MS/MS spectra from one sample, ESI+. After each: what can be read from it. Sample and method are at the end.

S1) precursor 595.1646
(71.050;9) <C4H7O+>; (85.029;20) <C4H5O2+>; (129.055;6) <C6H9O3+>; (271.060;100) <C15H11O5+>; (287.055;59) <C15H11O6+>; (336.362;5); (336.397;7); (429.166;4); (433.113;4) <C21H21O10+>; (449.108;11) <C21H21O11+>
Ion formula C27H31O15+; adduct and structure open. Likely class: Flavonoids. Estimated probability 1.00. RT = 2.0 min

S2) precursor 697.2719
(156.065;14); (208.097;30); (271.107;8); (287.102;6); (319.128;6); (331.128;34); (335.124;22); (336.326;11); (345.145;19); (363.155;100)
Not annotated. RT = 3.2 min

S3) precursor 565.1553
(313.070;45) <C17H13O6+>; (336.269;15); (367.082;14) <C20H15O7+>; (379.081;14); (397.093;22) <C21H17O8+>; (409.091;11); (415.102;53) <C21H19O9+>; (427.104;13) <C22H19O9+>; (433.113;100) <C21H21O10+>; (565.159;28) <C26H29O14+ precursor>
Ion C26H29O14+, likely [M+H]+ of C26H28O14; structure open. Estimated probability 0.96. RT = 3.6 min.
Chance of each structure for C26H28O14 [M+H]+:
  O=c1cc(-c2ccc(O)cc2)oc2c(C3OC(CO)C(O)C(O)C3OC3OCC(O)C(O)C3O)c(O)cc(O)c12 0.34
  Isovitexin 2''-O-arabinoside, O=c1cc(-c2ccc(O)cc2)oc2cc(O)c(C3OC(CO)C(O)C(O)C3OC3OCC(O)C(O)C3O)c(O)c12 0.13
  something else 0.53

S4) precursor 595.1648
(57.034;2); (71.050;14) <C4H7O+>; (85.029;21) <C4H5O2+>; (129.055;9) <C6H9O3+>; (271.060;52) <C15H11O5+>; (287.055;100) <C15H11O6+>; (433.113;20) <C21H21O10+>; (449.107;20) <C21H21O11+>
Ion formula C27H31O15+; adduct and structure open. Likely class: Flavonoids. Estimated probability 1.00. RT = 3.7 min

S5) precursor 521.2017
(137.060;100) <C8H9O2+>; (161.060;19) <C10H9O2+>; (163.075;66) <C10H11O2+>; (175.075;34) <C11H11O2+>; (279.101;40) <C18H15O3+>; (297.112;26) <C18H17O4+>; (299.128;23) <C18H19O4+>; (311.128;63) <C19H19O4+>; (323.127;14) <C20H19O4+>; (341.138;24) <C20H21O5+>
Ion formula C26H33O11+; adduct and structure open. Estimated probability 1.00. RT = 4.1 min

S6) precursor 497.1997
(245.063;3) <C8H14NaO7+>; (249.146;2) <C13H22NaO3+>; (255.065;4) <C15H11O4+>; (271.043;3) <C9H12NaO8+>; (274.038;9); (283.044;3) <C12H11O8+>; (289.053;11) <C9H14NaO9+>; (411.197;5); (453.209;24) <C21H34NaO9+>; (497.200;100) <C22H34NaO11+ precursor>
Ion C22H34NaO11+, likely [M+Na]+ of C22H34O11; structure open. Estimated probability 0.91. RT = 4.3 min

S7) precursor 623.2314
(203.052;11) <C6H12NaO6+>; (234.086;12) <C11H15NaO4+•>; (235.093;3); (249.074;3) <C11H14NaO5+>; (315.049;4) <C16H11O7+>; (381.114;6) <C16H22NaO9+>; (395.131;5) <C17H24NaO9+>; (413.157;15) <C21H26NaO7+>; (461.178;14) <C22H30NaO9+>; (623.231;100) <C28H40NaO14+ precursor>
Ion C28H40NaO14+, likely [M+Na]+ of C28H40O14; structure open. Likely class: Lignan glycosides. Estimated probability 0.92. RT = 4.3 min.
Chance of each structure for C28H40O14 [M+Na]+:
  COc1cc(C(OC2OC(CO)C(O)C(O)C2O)C(CO)Oc2c(OC)cc(CCCO)cc2OC)cc(OC)c1O (in silico) 0.19
  something else 0.81

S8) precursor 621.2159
(205.048;6) <C9H10NaO4+>; (232.070;13) <C11H13NaO4+•>; (313.070;4); (336.330;4); (381.115;13) <C16H22NaO9+>; (395.132;12) <C17H24NaO9+>; (411.129;5) <C19H23O10+>; (447.795;3); (459.164;17); (621.215;100) <C28H38NaO14+ precursor>
Ion C28H38NaO14+, likely [M+Na]+ of C28H38O14; structure open. Likely class: Lignan glycosides. Estimated probability 0.96. RT = 4.4 min.
Chance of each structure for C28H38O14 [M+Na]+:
  COc1cc(C=CCO)cc(OC)c1OC(CO)C(O)c1cc(OC)c(OC2OC(CO)C(O)C(O)C2O)c(OC)c1 0.44
  COc1cc(C(O)C(COC2OC(CO)C(O)C(O)C2O)Oc2c(OC)cc(CC=CO)cc2OC)cc(OC)c1O 0.04
  COc1cc(OC(CO)C(O)c2cc(OC)c(OC3OC(CO)C(O)C(O)C3O)c(OC)c2)c(OC)cc1C=CCO 0.04
  something else 0.48

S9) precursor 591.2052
(185.042;5) <C6H10NaO5+>; (201.037;8) <C6H10NaO6+>; (203.053;16) <C6H12NaO6+>; (232.071;14) <C11H13NaO4+•>; (233.078;6) <C11H14NaO4+>; (301.095;4); (319.107;5); (381.126;6); (433.137;3); (591.204;100) <C27H36NaO13+ precursor>
Ion C27H36NaO13+, likely [M+Na]+ of C27H36O13; structure open. Estimated probability 0.92. RT = 4.4 min.
Chance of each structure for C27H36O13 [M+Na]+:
  Guaiacylglycerol beta-sinapyl ether 7-O-glucoside, COc1cc(C(OC2OC(CO)C(O)C(O)C2O)C(CO)Oc2c(OC)cc(C=CCO)cc2OC)ccc1O 0.46
  COc1cc(C=CCO)ccc1OC(CO)C(OC1OC(CO)C(O)C(O)C1O)c1cc(OC)c(O)c(OC)c1 0.13
  Citrusin B, COc1cc(C(O)C(CO)Oc2c(OC)cc(C=CCO)cc2OC)ccc1OC1OC(CO)C(O)C(O)C1O 0.06
  something else 0.35

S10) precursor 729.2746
(153.055;47) <C8H9O3+>; (167.070;17) <C9H11O3+>; (175.075;7) <C11H11O2+>; (229.086;6) <C14H13O3+>; (307.096;38) <C19H15O4+>; (319.096;8) <C20H15O4+>; (323.127;8) <C20H19O4+>; (339.123;100) <C20H19O5+>; (341.138;13) <C20H21O5+>; (351.122;33) <C21H19O5+>
Ion formula C37H45O15+; adduct and structure open. Estimated probability 0.92. RT = 4.8 min

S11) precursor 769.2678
(203.053;14) <C6H12NaO6+>; (339.120;3) <C18H20NaO5+>; (401.123;5) <C21H21O8+>; (410.135;12); (411.142;3) <C21H24NaO7+>; (559.195;21) <C30H32NaO9+>; (589.204;9) <C31H34NaO10+>; (591.222;6); (607.214;5) <C31H36NaO11+>; (769.267;100) <C37H46NaO16+ precursor>
Ion C37H46NaO16+, likely [M+Na]+ of C37H46O16; structure open. Estimated probability 0.91. RT = 4.9 min

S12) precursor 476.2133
(69.034;20) <C4H5O+>; (85.029;19) <C4H5O2+>; (87.045;34) <C4H7O2+>; (97.029;39) <C5H5O2+>; (115.039;100) <C5H7O3+>; (133.050;98) <C5H9O4+>; (145.049;11) <C6H9O4+>; (150.076;12) <C5H12NO4+>; (165.091;41) <C10H13O2+>; (175.148;14)
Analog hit: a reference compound | CC(C)=CCc1cc(OC2OC(COC3OCC(O)(CO)C3O)C(O)C(O)C2O)ccc1O | [M+NH4]+ | delta -14.0157 | -CH2. Likely C21H30O11, observed as [M+NH4]+. Reads as one CH2 fewer (demethylated form or lower homolog). The link is tentative. RT = 4.9 min

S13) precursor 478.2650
(95.086;8) <C7H11+>; (105.019;8) <C3H5O4+>; (107.086;16) <C8H11+>; (121.101;31) <C9H13+>; (127.039;5) <C6H7O3+>; (135.117;10) <C10H15+>; (137.133;19) <C10H17+>; (145.050;4) <C6H9O4+>; (177.164;100) <C13H21+>; (195.174;19) <C13H23O+>
Ion C22H40NO10+, likely [M+NH4]+ of C22H36O10; structure open. Estimated probability 0.98. RT = 4.9 min

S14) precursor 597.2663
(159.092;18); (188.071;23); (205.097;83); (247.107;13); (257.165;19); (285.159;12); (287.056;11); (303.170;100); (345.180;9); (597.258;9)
Unassigned. RT = 5.0 min

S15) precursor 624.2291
(127.039;11) <C6H7O3+>; (137.060;67) <C8H9O2+>; (161.060;13) <C10H9O2+>; (163.075;27) <C10H11O2+>; (175.075;100) <C11H11O2+>; (279.101;13) <C18H15O3+>; (291.101;11) <C19H15O3+>; (311.127;38) <C19H19O4+>; (323.128;31) <C20H19O4+>; (325.144;9) <C20H21O4+>
Ion C29H38NO14+, likely [M+NH4]+ of C29H34O14; structure open. Likely class: 2-arylbenzofuran flavonoids. Estimated probability 0.98. RT = 5.0 min

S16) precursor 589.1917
(85.029;16) <C4H5O2+>; (127.039;21) <C6H7O3+>; (137.060;100) <C8H9O2+>; (161.060;15) <C10H9O2+>; (163.075;22) <C10H11O2+>; (175.075;83) <C11H11O2+>; (199.075;18) <C13H11O2+>; (291.101;29) <C19H15O3+>; (311.127;15) <C19H19O4+>; (323.128;59) <C20H19O4+>
Ion formula C29H33O13+; adduct and structure open. Estimated probability 0.99. RT = 5.0 min

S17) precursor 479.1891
(191.143;1); (231.135;5) <C13H20NaO2+>; (245.063;1); (271.042;2) <C9H12NaO8+>; (289.052;6) <C9H14NaO9+>; (375.179;2); (393.188;12) <C19H30NaO7+>; (417.189;3) <C21H30NaO7+>; (435.199;45) <C21H32NaO8+>; (479.188;100) <C22H32NaO10+ precursor>
Ion C22H32NaO10+, likely [M+Na]+ of C22H32O10; structure open. Estimated probability 0.96. RT = 5.1 min.
Chance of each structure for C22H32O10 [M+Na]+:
  CC1=CC(=O)CC(C)(C)C1C=CC(C)OC1OC(COC(=O)CC(=O)O)C(O)C(O)C1O (in silico) 0.16
  something else 0.84

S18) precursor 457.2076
(107.086;7) <C8H11+>; (127.039;4); (133.101;100) <C10H13+>; (135.080;4); (137.096;42) <C9H13O+>; (149.132;10) <C11H17+>; (173.132;7) <C13H17+>; (191.143;81) <C13H19O+>; (209.153;8) <C13H21O2+>; (415.200;4)
Ion C22H33O10+, likely [M+H]+ of C22H32O10; structure open. Likely class: Fatty Acyls. Estimated probability 0.98. RT = 5.1 min.
Chance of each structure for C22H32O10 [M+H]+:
  CC1=CC(=O)CC(C)(C)C1C=CC(C)OC1OC(COC(=O)CC(=O)O)C(O)C(O)C1O (in silico) 0.19
  something else 0.81

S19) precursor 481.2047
(233.151;6) <C13H22NaO2+>; (269.073;2); (271.042;2) <C9H12NaO8+>; (275.162;1); (318.110;3); (377.193;1); (395.204;12) <C19H32NaO7+>; (419.203;3) <C21H32NaO7+>; (437.214;45) <C21H34NaO8+>; (481.204;100) <C22H34NaO10+ precursor>
Ion C22H34NaO10+, likely [M+Na]+ of C22H34O10; structure open. Estimated probability 0.97. RT = 5.2 min.
Chance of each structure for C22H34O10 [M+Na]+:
  CC1=CC(=O)CC(C)(C)C1CCC(C)OC1OC(COC(=O)CC(=O)O)C(O)C(O)C1O 0.35
  something else 0.65

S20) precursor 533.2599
(85.029;57) <C4H5O2+>; (97.029;18) <C5H5O2+>; (127.039;30) <C6H7O3+>; (145.049;49) <C6H9O4+>; (165.127;23) <C11H17O+>; (191.143;100) <C13H19O+>; (193.159;16) <C13H21O+>; (209.154;17) <C13H21O2+>; (285.075;17) <C16H13O5+>; (533.259;37) <C25H41O12+ precursor>
Ion formula C25H41O12+; adduct and structure open. Estimated probability 0.98. RT = 5.4 min

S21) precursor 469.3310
(95.086;17) <C7H11+>; (109.101;21) <C8H13+>; (149.133;16) <C11H17+>; (189.164;22) <C14H21+>; (201.164;21) <C15H21+>; (203.180;15) <C15H23+>; (215.179;15) <C16H23+>; (407.331;16) <C29H43O+>; (451.321;33) <C30H43O3+>; (469.332;100) <C30H45O4+ precursor>
Ion formula C30H45O4+; adduct and structure open. Estimated probability 1.00. RT = 5.5 min

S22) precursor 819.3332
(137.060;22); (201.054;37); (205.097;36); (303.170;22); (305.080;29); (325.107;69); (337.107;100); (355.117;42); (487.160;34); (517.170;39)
No annotation. RT = 5.8 min

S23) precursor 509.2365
(245.063;10) <C8H14NaO7+>; (287.037;13) <C9H12NaO9+>; (289.053;100) <C9H14NaO9+>; (465.246;9) <C23H38NaO8+>; (491.225;4) <C24H36NaO9+>; (509.235;50) <C24H38NaO10+ precursor>
Ion C24H38NaO10+, likely [M+Na]+ of C24H38O10; structure open. Estimated probability 0.99. RT = 5.9 min

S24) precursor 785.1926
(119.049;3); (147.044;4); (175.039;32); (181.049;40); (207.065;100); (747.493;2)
No annotation. RT = 6.2 min

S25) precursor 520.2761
(85.065;5) <C5H9O+>; (107.086;11) <C8H11+>; (141.018;3); (189.164;8) <C14H21+>; (207.174;100) <C14H23O+>; (235.169;36) <C15H23O2+>; (253.180;8) <C15H25O3+>; (309.206;22) <C18H29O4+>; (327.217;7) <C18H31O5+>; (499.736;3)
Ion C24H42NO11+, likely [M+NH4]+ of C24H38O11; structure open. Estimated probability 0.98. RT = 6.3 min

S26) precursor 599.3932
(95.086;72) <C7H11+>; (109.101;67) <C8H13+>; (175.148;58) <C13H19+>; (189.164;68) <C14H21+>; (203.179;100) <C15H23+>; (215.179;57) <C16H23+>; (217.195;57) <C16H25+>; (405.351;59) <C30H45+>; (423.362;68) <C30H47O+>; (599.395;66) <C36H55O7+ precursor>
Ion formula C36H55O7+; adduct and structure open. Estimated probability 1.00. RT = 6.7 min

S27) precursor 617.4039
(95.086;50) <C7H11+>; (109.102;51) <C8H13+>; (149.133;40) <C11H17+>; (159.029;43) <C6H7O5+>; (177.164;44) <C13H21+>; (189.163;54) <C14H21+>; (201.164;41) <C15H21+>; (203.179;89) <C15H23+>; (217.195;72) <C16H25+>; (423.361;100) <C30H47O+>
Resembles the [M+H]+ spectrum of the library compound (CC(=O)OCC1(C)C(OC(C)=O)CCC2(C)CC3CCC4C(=CC(=O)C5C(C)(C)C(OC(C)=O)CCC45C)CC3(C)CC21, m/z 599.3942); the precursor differs by +H2O. Ion formula C36H57O8+. Reads as water added: a hydrated form, or a less dehydrated ion of the same compound. The link is tentative. RT = 6.8 min

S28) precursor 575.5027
(57.071;23) <C4H9+>; (67.055;20) <C5H7+>; (71.086;20) <C5H11+>; (81.070;38) <C6H9+>; (83.086;16) <C6H11+>; (85.102;16) <C6H13+>; (95.086;40) <C7H11+>; (109.101;25) <C8H13+>; (337.152;16); (575.503;100) <C37H67O4+ precursor>
Ion formula C37H67O4+; adduct and structure open. Likely class: Glycerolipids. Estimated probability 1.00. RT = 6.9 min

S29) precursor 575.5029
(57.071;23) <C4H9+>; (67.055;23) <C5H7+>; (71.086;21) <C5H11+>; (81.070;38) <C6H9+>; (83.086;17) <C6H11+>; (85.102;16) <C6H13+>; (95.086;40) <C7H11+>; (109.101;24) <C8H13+>; (123.117;18) <C9H15+>; (575.503;100) <C37H67O4+ precursor>
Ion formula C37H67O4+; adduct and structure open. Likely class: Glycerolipids. Estimated probability 1.00. RT = 7.3 min

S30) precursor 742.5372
(109.101;2); (121.101;2); (304.263;3); (306.279;17) <C20H36NO+>; (308.295;26) <C20H38NO+>; (337.274;5) <C21H37O3+>; (339.289;3); (601.518;100) <C39H69O4+>
Lipid: PE 36:3 (C41H76NO8P, [M+H]+). RT = 7.6 min

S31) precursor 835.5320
(67.055;6) <C5H7+>; (71.086;6) <C5H11+>; (81.070;12) <C6H9+>; (83.086;6) <C6H11+>; (95.086;13) <C7H11+>; (109.102;8) <C8H13+>; (123.117;6) <C9H15+>; (239.237;5) <C16H31O+>; (263.236;5) <C18H31O+>; (575.503;100) <C37H67O4+>
Ion C43H80O13P+, likely [M+H]+ of C43H79O13P; structure open. Likely class: Glycerophospholipids. Estimated probability 0.97. RT = 7.8 min

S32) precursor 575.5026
(57.071;24) <C4H9+>; (67.055;21) <C5H7+>; (71.086;23) <C5H11+>; (81.070;34) <C6H9+>; (83.086;16) <C6H11+>; (85.102;15) <C6H13+>; (95.086;40) <C7H11+>; (109.101;24) <C8H13+>; (123.117;17) <C9H15+>; (575.503;100) <C37H67O4+ precursor>
Ion C37H67O4+, likely [M+H-H2O]+ of C37H68O5; structure open. Likely class: Glycerolipids. Estimated probability 0.95. RT = 8.0 min

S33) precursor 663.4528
(57.071;4); (383.140;4) <C22H24O4P+>; (439.203;23) <C26H32O4P+>; (495.266;100) <C30H40O4P+>; (551.328;69) <C34H48O4P+>; (607.391;38) <C38H56O4P+>; (663.453;10) <C42H64O4P+ precursor>
Neutral formula C42H63O4P ([M+H]+); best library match Tris(2,4-di-tert-butylphenyl)phosphate, SMILES CC(C)(C)c1ccc(OP(=O)(Oc2ccc(C(C)(C)C)cc2C(C)(C)C)Oc2ccc(C(C)(C)C)cc2C(C)(C)C)c(C(C)(C)C)c1. Compound class: Organic acids and derivatives > Organic phosphoric acids and derivatives. RT = 8.0 min

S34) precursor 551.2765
(57.071;3); (71.086;3); (98.985;77) <H4O4P+>; (135.080;8) <C9H11O+>; (155.047;15) <C4H12O4P+>; (161.096;4); (173.096;10) <C12H13O+>; (191.107;100) <C12H15O2+>; (211.109;6) <C8H20O4P+>; (305.154;3)
Ion C29H44O8P+, likely [M+H]+ of C29H43O8P; structure open. Estimated probability 0.91. RT = 8.1 min.
Chance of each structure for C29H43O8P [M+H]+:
  CCCCOP(=O)(OCCCC)OCC(O)COc1ccc(C(C)(C)c2ccc(OCC3CO3)cc2)cc1 (in silico) 0.20
  something else 0.80

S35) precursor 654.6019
(60.045;70) <C2H6NO+>; (245.226;10) <C18H29+>; (262.253;59) <C18H32N+>; (263.237;12) <C18H31O+>; (280.263;68) <C18H34NO+>; (298.274;31) <C18H36NO2+>; (356.352;12) <C22H46NO2+>; (618.581;27) <C40H76NO3+>; (636.592;100) <C40H78NO4+>; (654.604;9) <C40H80NO5+ precursor>
Ion C40H80NO5+, likely [M+H]+ of C40H79NO5; structure open. Likely class: Sphingolipids. Estimated probability 1.00. RT = 8.3 min

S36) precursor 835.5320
(67.055;6) <C5H7+>; (71.086;6) <C5H11+>; (81.070;11) <C6H9+>; (83.086;5) <C6H11+>; (95.086;13) <C7H11+>; (109.101;8) <C8H13+>; (123.117;6) <C9H15+>; (239.237;5) <C16H31O+>; (313.273;5) <C19H37O3+>; (575.503;100) <C37H67O4+>
Ion C43H80O13P+, likely [M+H]+ of C43H79O13P; structure open. Likely class: Glycerophospholipids. Estimated probability 0.97. RT = 8.5 min

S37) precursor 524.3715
(86.097;6) <C5H12N+>; (104.107;77) <C5H14NO+>; (184.073;100) <C5H15NO4P+>; (341.305;3); (506.358;9) <C26H53NO6P+>; (524.371;38) <C26H55NO7P+ precursor>
[M+H]+ of LPC 18:0, C26H54NO7P (rule-based lipid annotation). The spectrum gives chain length, not branching or attachment site. RT = 8.6 min

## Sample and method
Organism: Pueraria montana
Instrument: Orbitrap Fusion
This injection: setting: botanical garden, adult live plants
Data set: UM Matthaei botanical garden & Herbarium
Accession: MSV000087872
